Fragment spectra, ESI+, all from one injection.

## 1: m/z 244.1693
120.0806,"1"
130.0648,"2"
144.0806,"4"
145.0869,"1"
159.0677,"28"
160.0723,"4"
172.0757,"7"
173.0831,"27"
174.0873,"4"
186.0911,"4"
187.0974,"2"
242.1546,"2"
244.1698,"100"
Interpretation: Ion C16H22NO+, likely [M+H]+ of C16H21NO; structure open. Class: Quinolines and derivatives. Eluted at 8.3 min.
Peaks:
m/z 120.0806 C8H10N+
m/z 130.0648 C9H8N+
m/z 144.0806 C10H10N+
m/z 159.0677 C10H9NO+•
m/z 172.0757 C11H10NO+ loss of C5H12
m/z 173.0831 C11H11NO+•
m/z 186.0911 C12H12NO+ loss of C4H10
m/z 244.1698 C16H22NO+ precursor
Possible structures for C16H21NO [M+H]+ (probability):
0.17 2-hexyl-1-methylquinolin-4-one, CCCCCCc1cc(=O)c2ccccc2n1C
0.06 3-hexyl-2-methyl-1H-quinolin-4-one, CCCCCCc1c(C)[nH]c2ccccc2c1=O
0.06 2-hexyl-3-methyl-1H-quinolin-4-one, CCCCCCc1[nH]c2ccccc2c(=O)c1C (in silico)
0.71 not listed

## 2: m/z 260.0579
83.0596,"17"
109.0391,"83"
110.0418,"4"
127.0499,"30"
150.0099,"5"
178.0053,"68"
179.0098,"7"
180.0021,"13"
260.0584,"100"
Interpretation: Ion C13H11ClN3O+, likely [M+H]+ of C13H10ClN3O; structure open. Eluted at 5.0 min.
Peaks:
m/z 83.0596 C4H7N2+
m/z 109.0391 C5H5N2O+
m/z 150.0099 C8H5ClN+
m/z 178.0053 C9H5ClNO+ loss of C4H6N2
m/z 260.0584 C13H11ClN3O+ precursor

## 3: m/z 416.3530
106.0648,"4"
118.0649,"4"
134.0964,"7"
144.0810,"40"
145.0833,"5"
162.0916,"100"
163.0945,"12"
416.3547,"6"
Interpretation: The ion is C27H46NO2+. Eluted at 18.4 min.
Peaks:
m/z 106.0648 C7H8N+
m/z 118.0649 C8H8N+
m/z 134.0964 C9H12N+
m/z 144.0810 C10H10N+
m/z 162.0916 C10H12NO+
m/z 416.3547 C27H46NO2+ precursor

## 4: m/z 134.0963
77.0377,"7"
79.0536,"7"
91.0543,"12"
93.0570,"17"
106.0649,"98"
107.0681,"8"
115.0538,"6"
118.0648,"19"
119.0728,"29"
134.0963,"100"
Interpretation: Ion C9H12N+, likely [M+H]+ of C9H11N; structure open. Eluted at 1.1 min.
Peaks:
m/z 77.0377 C6H5+ loss of C3H7N
m/z 79.0536 C6H7+ loss of C3H5N
m/z 91.0543 C7H7+ loss of C2H5N
m/z 93.0570 C6H7N+•
m/z 106.0649 C7H8N+ loss of C2H4
m/z 118.0648 C8H8N+ loss of CH4
m/z 119.0728 C8H9N+•
m/z 134.0963 C9H12N+ precursor
Possible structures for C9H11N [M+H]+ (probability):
0.10 2-Methylindoline, CC1Cc2ccccc2N1
0.09 1,2,3,4-Tetrahydroquinoline, c1ccc2c(c1)CCCN2
0.04 3-methyl-2,3-dihydro-1H-indole, CC1CNc2ccccc21
0.77 not listed

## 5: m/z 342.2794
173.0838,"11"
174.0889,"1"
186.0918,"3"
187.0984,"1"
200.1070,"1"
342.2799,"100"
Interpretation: C23H35NO, seen as [M+H]+. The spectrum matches Dihydroevocarpine, CCCCCCCCCCCCCc1cc(=O)c2ccccc2n1C (MSI level 2). Chain isomers are possible. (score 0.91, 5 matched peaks). Eluted at 14.3 min.
Peaks:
m/z 173.0838 C11H11NO+•
m/z 186.0918 C12H12NO+
m/z 187.0984 C12H13NO+•
m/z 200.1070 C13H14NO+
m/z 342.2799 C23H36NO+ precursor

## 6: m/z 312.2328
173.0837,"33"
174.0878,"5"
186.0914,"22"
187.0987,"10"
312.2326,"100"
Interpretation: Ion C21H30NO+, likely [M+H]+ of C21H29NO; structure open. Eluted at 11.6 min.
Peaks:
m/z 173.0837 C11H11NO+•
m/z 186.0914 C12H12NO+
m/z 187.0987 C12H13NO+•
m/z 312.2326 C21H30NO+ precursor
Possible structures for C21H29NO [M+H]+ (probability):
0.15 CCCCCCC=CCCCc1cc(=O)c2ccccc2n1C (in silico)
0.10 CCCCCCCCC=CCc1[nH]c2ccccc2c(=O)c1C
0.75 not listed

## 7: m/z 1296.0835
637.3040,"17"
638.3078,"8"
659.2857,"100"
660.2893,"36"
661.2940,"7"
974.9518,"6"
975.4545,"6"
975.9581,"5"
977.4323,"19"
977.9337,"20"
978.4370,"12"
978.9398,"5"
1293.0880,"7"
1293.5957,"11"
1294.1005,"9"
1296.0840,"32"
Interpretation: No confident match or formula. Eluted at 15.4 min.

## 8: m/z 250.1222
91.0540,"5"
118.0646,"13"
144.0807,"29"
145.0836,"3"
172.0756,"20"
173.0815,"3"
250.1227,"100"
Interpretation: Ion C17H16NO+, likely [M+H]+ of C17H15NO; structure open. Eluted at 6.5 min.
Peaks:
m/z 91.0540 C7H7+
m/z 118.0646 C8H8N+
m/z 144.0807 C10H10N+
m/z 172.0756 C11H10NO+ loss of C6H6
m/z 250.1227 C17H16NO+ precursor

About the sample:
Organism: Burkholderia
Mass spectrometer: impact
Preparation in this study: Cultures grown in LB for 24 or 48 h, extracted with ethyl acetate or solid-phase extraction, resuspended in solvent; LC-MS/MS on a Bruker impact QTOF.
Medium: LB
Strain: Burkholderia ambifaria H14274
Extract: ethyl acetate
Time: 48 h
Dataset: Burkholderia trimethoprim LB
MassIVE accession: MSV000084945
